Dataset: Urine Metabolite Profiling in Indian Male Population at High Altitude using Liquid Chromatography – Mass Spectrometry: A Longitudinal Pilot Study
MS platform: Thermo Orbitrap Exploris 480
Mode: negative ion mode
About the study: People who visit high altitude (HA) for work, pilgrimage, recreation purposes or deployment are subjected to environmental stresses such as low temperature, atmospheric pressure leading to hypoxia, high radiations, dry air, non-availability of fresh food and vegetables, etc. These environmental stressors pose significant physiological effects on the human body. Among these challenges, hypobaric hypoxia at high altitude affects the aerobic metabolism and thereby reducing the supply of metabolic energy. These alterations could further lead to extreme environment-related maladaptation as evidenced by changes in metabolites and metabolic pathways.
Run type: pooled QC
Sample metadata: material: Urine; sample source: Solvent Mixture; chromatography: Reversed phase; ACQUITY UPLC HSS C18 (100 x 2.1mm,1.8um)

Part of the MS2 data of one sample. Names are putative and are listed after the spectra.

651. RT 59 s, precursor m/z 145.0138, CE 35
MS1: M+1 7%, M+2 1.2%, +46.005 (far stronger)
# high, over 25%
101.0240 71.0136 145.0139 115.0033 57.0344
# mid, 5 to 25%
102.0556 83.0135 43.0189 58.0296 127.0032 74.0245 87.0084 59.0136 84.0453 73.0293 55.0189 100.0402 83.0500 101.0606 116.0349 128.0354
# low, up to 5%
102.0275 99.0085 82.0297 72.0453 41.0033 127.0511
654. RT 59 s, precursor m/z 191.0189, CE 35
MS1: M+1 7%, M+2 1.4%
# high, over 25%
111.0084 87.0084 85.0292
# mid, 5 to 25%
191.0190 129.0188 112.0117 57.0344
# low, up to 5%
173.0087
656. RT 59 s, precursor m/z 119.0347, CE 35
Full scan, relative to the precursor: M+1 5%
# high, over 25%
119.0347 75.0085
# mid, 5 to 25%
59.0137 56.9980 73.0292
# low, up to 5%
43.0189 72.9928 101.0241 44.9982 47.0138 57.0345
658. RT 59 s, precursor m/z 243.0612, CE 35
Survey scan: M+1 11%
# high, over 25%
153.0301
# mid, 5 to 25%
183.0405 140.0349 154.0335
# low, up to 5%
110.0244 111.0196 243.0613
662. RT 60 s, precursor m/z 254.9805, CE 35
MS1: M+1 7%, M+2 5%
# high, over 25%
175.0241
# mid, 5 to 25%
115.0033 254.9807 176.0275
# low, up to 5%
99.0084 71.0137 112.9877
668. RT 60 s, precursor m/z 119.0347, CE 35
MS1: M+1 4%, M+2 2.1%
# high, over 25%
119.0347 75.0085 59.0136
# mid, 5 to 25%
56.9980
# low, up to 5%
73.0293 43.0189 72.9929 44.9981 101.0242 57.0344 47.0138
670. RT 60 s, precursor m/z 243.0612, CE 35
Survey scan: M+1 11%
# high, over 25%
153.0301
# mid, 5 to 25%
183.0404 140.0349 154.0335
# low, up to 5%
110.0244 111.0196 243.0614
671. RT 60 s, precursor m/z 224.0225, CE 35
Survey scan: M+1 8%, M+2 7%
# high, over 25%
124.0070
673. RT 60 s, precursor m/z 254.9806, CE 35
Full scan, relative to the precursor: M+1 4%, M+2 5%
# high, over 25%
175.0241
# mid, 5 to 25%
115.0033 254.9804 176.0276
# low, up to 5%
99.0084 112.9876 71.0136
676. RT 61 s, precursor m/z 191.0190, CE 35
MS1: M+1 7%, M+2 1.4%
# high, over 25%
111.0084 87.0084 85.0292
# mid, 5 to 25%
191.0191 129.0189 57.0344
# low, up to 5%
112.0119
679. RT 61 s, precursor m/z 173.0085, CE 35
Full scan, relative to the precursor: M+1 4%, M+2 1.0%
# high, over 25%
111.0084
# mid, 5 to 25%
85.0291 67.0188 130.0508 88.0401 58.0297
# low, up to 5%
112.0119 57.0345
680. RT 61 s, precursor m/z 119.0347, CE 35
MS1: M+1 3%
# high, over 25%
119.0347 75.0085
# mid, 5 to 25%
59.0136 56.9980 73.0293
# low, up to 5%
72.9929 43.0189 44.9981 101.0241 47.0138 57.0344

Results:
651 (145.0138): Ion C5H5O5-, likely [M-H]- of C5H6O5; structure open. (p = 0.96).
Possible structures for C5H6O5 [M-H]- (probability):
- 8% 3-hydroxy-3-(hydroxymethyl)oxolane-2,5-dione, O=C1CC(O)(CO)C(=O)O1
- 7% 3,4-dihydroxy-5-oxooxolane-2-carbaldehyde, O=CC1OC(=O)C(O)C1O
- 6% 2,5-dihydroxy-3,4-dioxopentanal, O=CC(O)C(=O)C(=O)CO
- 79% none of these
Peak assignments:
- 43.0189 C2H3O- (loss of C3H2O4)
- 55.0189 C3H3O- (loss of C2H2O4)
- 57.0344 C3H5O- (loss of C2O4)
- 59.0136 C2H3O2- (loss of C3H2O3)
- 71.0136 C3H3O2- (loss of C2H2O3)
- 73.0293 C3H5O2- (loss of C2O3)
- 83.0135 C4H3O2- (loss of CH2O3)
- 87.0084 C3H3O3- (loss of C2H2O2)
- 99.0085 C4H3O3- (loss of CH2O2)
- 101.0240 C4H5O3- (loss of CO2)
- 115.0033 C4H3O4- (loss of CH2O)
- 127.0032 C5H3O4- (loss of H2O)
- 145.0139 C5H5O5- precursor
654 (191.0189): [M-H]- of Citric acid (C6H8O7); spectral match. O=C(O)CC(O)(CC(=O)O)C(=O)O. Class: Organic acids and derivatives > Carboxylic acids and derivatives.
Peak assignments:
- 57.0344 C3H5O- (loss of C3H2O6)
- 85.0292 C4H5O2- (loss of C2H2O5)
- 87.0084 C3H3O3- (loss of C3H4O4)
- 111.0084 C5H3O3- (loss of CH4O4)
- 129.0188 C5H5O4- (loss of CH2O3)
- 173.0087 C6H5O6- (loss of H2O)
- 191.0190 C6H7O7- precursor
656 (119.0347): The ion is C4H7O4-. Class: Organooxygen compounds.
Peak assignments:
- 43.0189 C2H3O- (loss of C2H4O3)
- 44.9982 CHO2- (loss of C3H6O2)
- 47.0138 CH3O2- (loss of C3H4O2)
- 56.9980 C2HO2- (loss of C2H6O2)
- 59.0137 C2H3O2- (loss of C2H4O2)
- 72.9928 C2HO3- (loss of C2H6O)
- 73.0292 C3H5O2- (loss of CH2O2)
- 75.0085 C2H3O3- (loss of C2H4O)
- 101.0241 C4H5O3- (loss of H2O)
- 119.0347 C4H7O4- precursor
658 (243.0612): Level 2: Pseudouridine | C9H12N2O6 | [M-H]- | C1(CO)OC(c2cnc(O)nc2O)C(O)C1O. (Nucleosides, nucleotides, and analogues / Nucleoside and nucleotide analogues).
Peak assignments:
- 110.0244 C5H4NO2- (loss of C4H7NO4)
- 111.0196 C4H3N2O2- (loss of C5H8O4)
- 140.0349 C6H6NO3- (loss of C3H5NO3)
- 153.0301 C6H5N2O3- (loss of C3H6O3)
- 183.0405 C7H7N2O4- (loss of C2H4O2)
- 243.0613 C9H11N2O6- precursor
662 (254.9805): Ion C6H7O9S-, likely [M-H]- of C6H8O9S; structure open.
Possible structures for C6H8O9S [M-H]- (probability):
- 26% ascorbic acid 2-sulfate, O=C1OC(C(O)CO)C(O)=C1OS(=O)(=O)O
- 8% Ascorbic acid 3-sulfate, O=C1OC(C(O)CO)C(OS(=O)(=O)O)=C1O
- 66% none of these
Peak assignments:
- 71.0137 C3H3O2- (loss of C3H4O7S)
- 99.0084 C4H3O3- (loss of C2H4O6S)
- 115.0033 C4H3O4- (loss of C2H4O5S)
- 175.0241 C6H7O6- (loss of SO3)
- 254.9807 C6H7O9S- precursor
668 (119.0347): The ion is C4H7O4-. Class: Organooxygen compounds. (p = 1.00).
Peak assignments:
- 43.0189 C2H3O- (loss of C2H4O3)
- 44.9981 CHO2- (loss of C3H6O2)
- 56.9980 C2HO2- (loss of C2H6O2)
- 59.0136 C2H3O2- (loss of C2H4O2)
- 72.9929 C2HO3- (loss of C2H6O)
- 73.0293 C3H5O2- (loss of CH2O2)
- 75.0085 C2H3O3- (loss of C2H4O)
- 101.0242 C4H5O3- (loss of H2O)
- 119.0347 C4H7O4- precursor
670 (243.0612): C9H12N2O6, seen as [M-H]-. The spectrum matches Pseudouridine, OC1C(CO)OC(c2cnc(O)nc2O)C1O (MSI level 2). Class: Nucleosides, nucleotides, and analogues > Nucleoside and nucleotide analogues.
Peak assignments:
- 110.0244 C5H4NO2- (loss of C4H7NO4)
- 111.0196 C4H3N2O2- (loss of C5H8O4)
- 140.0349 C6H6NO3- (loss of C3H5NO3)
- 153.0301 C6H5N2O3- (loss of C3H6O3)
- 183.0404 C7H7N2O4- (loss of C2H4O2)
- 243.0614 C9H11N2O6- precursor
671 (224.0225): Ion C6H10NO6S-, likely [M-H]- of C6H11NO6S; structure open. Class: Fatty Acyls.
Possible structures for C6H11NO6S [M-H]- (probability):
- 49% succinoyltaurine, O=C(O)CCC(=O)NCCS(=O)(=O)O
- 51% none of these
Peak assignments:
- 124.0070 C2H6NO3S- (loss of C4H4O3)
673 (254.9806): Ion C6H7O9S-, likely [M-H]- of C6H8O9S; structure open.
Possible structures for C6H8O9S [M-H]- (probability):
- 26% ascorbic acid 2-sulfate, O=C1OC(C(O)CO)C(O)=C1OS(=O)(=O)O
- 8% Ascorbic acid 3-sulfate, O=C1OC(C(O)CO)C(OS(=O)(=O)O)=C1O
- 66% none of these
Peak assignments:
- 99.0084 C4H3O3- (loss of C2H4O6S)
- 115.0033 C4H3O4- (loss of C2H4O5S)
- 175.0241 C6H7O6- (loss of SO3)
- 254.9804 C6H7O9S- precursor
676 (191.0190): [M-H]-, C6H8O7, O=C(O)CC(O)(CC(=O)O)C(=O)O, Citric acid [level 2]. (Carboxylic acids and derivatives).
Peak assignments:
- 57.0344 C3H5O- (loss of C3H2O6)
- 85.0292 C4H5O2- (loss of C2H2O5)
- 87.0084 C3H3O3- (loss of C3H4O4)
- 111.0084 C5H3O3- (loss of CH4O4)
- 129.0189 C5H5O4- (loss of CH2O3)
- 191.0191 C6H7O7- precursor
679 (173.0085): Ion C6H5O6-, likely [M-H]- of C6H6O6; structure open.
Possible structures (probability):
- 6% 3,4-dihydroxyhexa-2,4-dienedioic acid, O=C(O)C=C(O)C(O)=CC(=O)O as [M-H]-
- 4% Citric acid, O=C(O)CC(O)(CC(=O)O)C(=O)O as [M-H-H2O]-
- 90% none of these
Peak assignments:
- 67.0188 C4H3O- (loss of C2H2O5)
- 85.0291 C4H5O2- (loss of C2O4)
- 111.0084 C5H3O3- (loss of CH2O3)
680 (119.0347): The ion is C4H7O4-. Class: Organooxygen compounds.
Peak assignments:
- 43.0189 C2H3O- (loss of C2H4O3)
- 44.9981 CHO2- (loss of C3H6O2)
- 56.9980 C2HO2- (loss of C2H6O2)
- 59.0136 C2H3O2- (loss of C2H4O2)
- 72.9929 C2HO3- (loss of C2H6O)
- 73.0293 C3H5O2- (loss of CH2O2)
- 75.0085 C2H3O3- (loss of C2H4O)
- 101.0241 C4H5O3- (loss of H2O)
- 119.0347 C4H7O4- precursor
